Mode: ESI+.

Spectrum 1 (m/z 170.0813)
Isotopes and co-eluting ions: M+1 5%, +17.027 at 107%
[65.039,26]
[67.055,32]
[77.931,9]
[79.055,32] C6H7+ (C2H5NO3 lost)
[80.050,105] C5H6N+ (C3H6O3 lost)
[81.071,12] C6H9+ (C2H3NO3 lost)
[92.050,13] C6H6N+ (C2H6O3 lost)
[93.058,44]
[107.073,13]
[108.045,64] C6H6NO+ (C2H6O2 lost)
[108.081,116] C7H10N+ (CH2O3 lost)
[110.061,38] C6H8NO+ (C2H4O2 lost)
[124.076,26] C7H10NO+ (CH2O2 lost)
[135.068,90]
[152.071,900] C8H10NO2+ (H2O lost)
[153.074,34]
[170.081,1000] C8H12NO3+ (precursor)
ID: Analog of 5-acetyl-2,6-dimethyl-2,3-dihydro-1H-pyridin-4-one (CC(=O)C1=C(C)NC(C)CC1=O); mass difference +1.9793, +O -CH2. So [M+H]+ of C8H11NO3. The formula is firmer than the structure. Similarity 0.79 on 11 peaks. Retention time: 8.0 min.

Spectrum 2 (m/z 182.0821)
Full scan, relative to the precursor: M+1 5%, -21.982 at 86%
[58.933,7]
[61.896,5]
[66.912,6]
[66.944,8]
[67.055,7]
[77.939,7]
[79.041,8]
[79.092,6]
[79.097,6]
[79.101,11]
[79.108,10]
[87.045,361] C4H7O2+ (C5H5NO lost)
[94.066,22] C6H8N+ (C3H4O3 lost)
[94.913,7]
[96.045,473] C5H6NO+ (C4H6O2 lost)
[107.872,8]
[108.045,35] C6H6NO+ (C3H6O2 lost)
[109.052,9]
[112.040,55] C5H6NO2+ (C4H6O lost)
[123.055,8]
[124.040,55] C6H6NO2+ (C3H6O lost)
[131.866,6]
[136.076,57] C8H10NO+ (CH2O2 lost)
[139.863,7]
[140.034,11]
[141.065,10]
[153.803,9]
[154.098,22]
[164.071,24] C9H10NO2+ (H2O lost)
[166.882,6]
[182.081,1000] C9H12NO3+ (precursor)
ID: Composition C9H12NO3+; not identified further. Retention time: 8.1 min.

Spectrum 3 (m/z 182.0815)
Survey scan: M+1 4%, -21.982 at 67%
[58.927,8]
[68.050,7]
[73.029,11]
[82.087,8]
[85.864,8]
[85.870,8]
[85.897,6]
[85.961,7]
[85.968,8]
[87.045,401] C4H7O2+ (C5H5NO lost)
[89.908,7]
[94.066,23]
[96.045,604] C5H6NO+ (C4H6O2 lost)
[103.952,7]
[108.044,27] C6H6NO+ (C3H6O2 lost)
[112.040,48] C5H6NO2+ (C4H6O lost)
[124.040,50] C6H6NO2+ (C3H6O lost)
[136.076,45] C8H10NO+ (CH2O2 lost)
[140.034,12]
[154.097,7]
[164.070,25] C9H10NO2+ (H2O lost)
[182.081,1000] C9H12NO3+ (precursor)
ID: Composition C9H12NO3+; not identified further. Retention time: 8.1 min.

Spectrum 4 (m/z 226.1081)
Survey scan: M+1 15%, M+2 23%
[53.039,10]
[55.055,117] C4H7+
[59.050,35] C3H7O+
[77.929,7]
[78.077,8]
[78.082,7]
[80.050,37] C5H6N+
[82.116,9]
[83.050,28] C5H7O+
[87.045,30] C4H7O2+
[93.931,8]
[95.050,15] C6H7O+
[101.060,154] C5H9O2+
[108.045,56] C6H6NO+
[122.060,15] C7H8NO+
[123.044,15] C7H7O2+
[126.055,331] C6H8NO2+
[136.075,9]
[139.138,7]
[140.070,38] C7H10NO2+ (C4H6O2 lost)
[164.070,7]
[165.054,9]
[180.102,102] C10H14NO2+ (CH2O2 lost)
[208.062,17]
[208.097,273] C11H14NO3+ (H2O lost)
[208.120,9]
[226.107,1000] C11H16NO4+ (precursor)
ID: C11H16NO4+; most likely C11H15NO4 as [M+H]+. No structure assigned. Retention time: 8.1 min.

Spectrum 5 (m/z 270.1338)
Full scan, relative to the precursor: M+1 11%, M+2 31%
[55.055,89] C4H7+
[59.050,21] C3H7O+
[77.933,7]
[78.955,5]
[79.055,6] C6H7+
[80.050,15] C5H6N+
[83.050,17] C5H7O+
[101.060,37] C5H9O2+
[108.045,41] C6H6NO+
[109.053,34] C6H7NO+•
[110.061,26] C6H8NO+
[122.061,7] C7H8NO+
[123.068,9]
[134.060,51] C8H8NO+
[152.071,72] C8H10NO2+
[153.019,7] C7H5O4+
[170.081,79] C8H12NO3+
[252.122,46]
[270.133,1000] C13H20NO5+ (precursor)
ID: Ion formula probably C13H20NO5+. Retention time: 8.5 min.

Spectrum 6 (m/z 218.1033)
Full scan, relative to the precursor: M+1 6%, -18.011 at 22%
[56.050,27]
[67.055,21]
[70.066,236] C4H8N+
[78.903,21]
[78.980,42]
[79.028,20]
[79.052,30]
[82.066,21]
[84.045,127] C4H6NO+
[84.081,33]
[85.029,25]
[87.045,24]
[87.069,24]
[98.060,21]
[109.871,29]
[112.088,27]
[126.092,147] C7H12NO+ (C2H4O4 lost)
[153.062,21]
[153.076,33]
[154.086,1000] C8H12NO2+ (CH2O2 + H2O lost)
[158.080,25]
[172.097,731] C8H14NO3+ (CH2O2 lost)
[182.081,89] C9H12NO3+ (2 H2O lost)
[200.092,383] C9H14NO4+ (H2O lost)
[200.128,107]
[218.104,762] C9H16NO5+ (precursor)
ID: C9H16NO5+; most likely C9H15NO5 as [M+H]+. No structure assigned. Class: Carboxylic acids and derivatives. Retention time: 8.8 min.

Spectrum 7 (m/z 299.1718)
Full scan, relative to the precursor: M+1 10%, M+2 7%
[55.055,14] C4H7+
[56.050,7] C3H6N+
[69.034,6] C4H5O+
[71.061,9] C3H7N2+
[82.066,7] C5H8N+
[83.061,10] C4H7N2+
[86.061,9] C4H8NO+
[87.045,31] C4H7O2+
[94.066,18] C6H8N+
[96.056,9] C4H6N3+
[110.097,11] C7H12N+
[136.087,9] C7H10N3+
[281.162,7] C13H21N4O3+ (H2O lost)
[299.172,1000] C13H23N4O4+ (precursor)
ID: Formula C13H22N4O4 ([M+H]+), rings plus double bonds: 5. No structure assigned. Retention time: 9.1 min.

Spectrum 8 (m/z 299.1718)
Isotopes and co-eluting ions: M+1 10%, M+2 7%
[55.055,13] C4H7+
[56.050,10] C3H6N+
[69.035,6] C4H5O+
[71.061,12] C3H7N2+
[82.065,9] C5H8N+
[83.061,8] C4H7N2+
[86.061,7] C4H8NO+
[87.045,36] C4H7O2+
[94.066,15] C6H8N+
[96.056,6] C4H6N3+
[110.097,10] C7H12N+
[112.076,5] C6H10NO+
[281.160,7] C13H21N4O3+ (H2O lost)
[299.172,1000] C13H23N4O4+ (precursor)
ID: Formula only (level 4): C13H22N4O4, [M+H]+. Retention time: 9.1 min.

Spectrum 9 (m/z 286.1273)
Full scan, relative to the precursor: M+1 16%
[55.055,109] C4H7+
[59.050,25] C3H7O+
[83.050,22] C5H7O+
[94.066,10] C6H8N+
[101.060,42] C5H9O2+
[109.053,31] C6H7NO+•
[110.061,17] C6H8NO+
[122.060,99] C7H8NO+
[138.055,30] C7H8NO2+
[150.055,17] C8H8NO2+
[168.066,39] C8H10NO3+
[186.076,17] C8H12NO4+
[222.113,40] C12H16NO3+ (CH2O2 + H2O lost)
[238.108,115] C12H16NO4+ (CH4O2 lost)
[250.107,28] C13H16NO4+ (2 H2O lost)
[268.118,130] C13H18NO5+ (H2O lost)
[286.129,1000] C13H20NO6+ (precursor)
ID: Ion C13H20NO6+; neutral C13H19NO6, RDBE 5; structure open. Retention time: 9.2 min.

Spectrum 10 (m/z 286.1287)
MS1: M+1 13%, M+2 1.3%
[55.055,105] C4H7+
[59.050,24] C3H7O+
[82.066,6] C5H8N+
[83.050,20] C5H7O+
[94.066,7] C6H8N+
[96.045,6] C5H6NO+
[101.060,35] C5H9O2+
[109.053,35] C6H7NO+•
[110.060,18] C6H8NO+
[122.060,100] C7H8NO+
[138.055,27] C7H8NO2+
[150.055,17] C8H8NO2+
[168.065,43] C8H10NO3+
[186.076,16] C8H12NO4+
[222.113,44] C12H16NO3+ (CH2O2 + H2O lost)
[238.108,117] C12H16NO4+ (CH4O2 lost)
[250.108,28] C13H16NO4+ (2 H2O lost)
[268.118,134] C13H18NO5+ (H2O lost)
[286.129,1000] C13H20NO6+ (precursor)
ID: Level 4: C13H19NO6 | [M+H]+. Retention time: 9.2 min.

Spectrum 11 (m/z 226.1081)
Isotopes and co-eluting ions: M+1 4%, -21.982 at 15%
[53.040,9]
[55.055,169] C4H7+
[59.050,48] C3H7O+
[70.066,8]
[78.934,5]
[78.941,6]
[78.960,7]
[78.965,7]
[79.036,6]
[83.050,28] C5H7O+
[101.060,155] C5H9O2+
[108.045,6]
[126.055,414] C6H8NO2+
[153.081,7]
[208.117,9]
[226.108,1000] C11H16NO4+ (precursor)
ID: C11H16NO4+; most likely C11H15NO4 as [M+H]+. No structure assigned. Retention time: 9.4 min.
Candidates for C11H15NO4 [M+H]+, with the chance of each: 0.17 5-(3-hydroxy-2-methyl-4-oxo-1-pyridinyl)pentanoic acid, Cc1c(O)c(=O)ccn1CCCCC(=O)O; 0.06 Cc1cc(O)cc(=O)n1CCCCC(=O)O (in silico); 0.77 none of these

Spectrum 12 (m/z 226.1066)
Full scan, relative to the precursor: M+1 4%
[53.040,5]
[55.055,154] C4H7+
[58.938,5]
[59.050,33] C3H7O+
[70.066,7]
[79.018,6]
[79.071,7]
[79.105,7]
[83.050,23] C5H7O+
[101.060,171] C5H9O2+
[126.055,412] C6H8NO2+
[226.108,1000] C11H16NO4+ (precursor)
ID: C11H16NO4+; most likely C11H15NO4 as [M+H]+. No structure assigned. Retention time: 9.4 min.
Candidates for C11H15NO4 [M+H]+, with the chance of each: 0.17 5-(3-hydroxy-2-methyl-4-oxo-1-pyridinyl)pentanoic acid, Cc1c(O)c(=O)ccn1CCCCC(=O)O; 0.06 Cc1cc(O)cc(=O)n1CCCCC(=O)O (in silico); 0.77 none of these

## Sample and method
Organism: Homo sapiens
Acquired on: Thermo Q Exactive HF hybrid Orbitrap
Clinical group: peanut allergic
Material: feces
Sample: allergic infant: Allergic 8 yrs; chromatography: HILIC; SeQuant ZIC-pHILIC (150 x 2.1 mm,5um)
Study: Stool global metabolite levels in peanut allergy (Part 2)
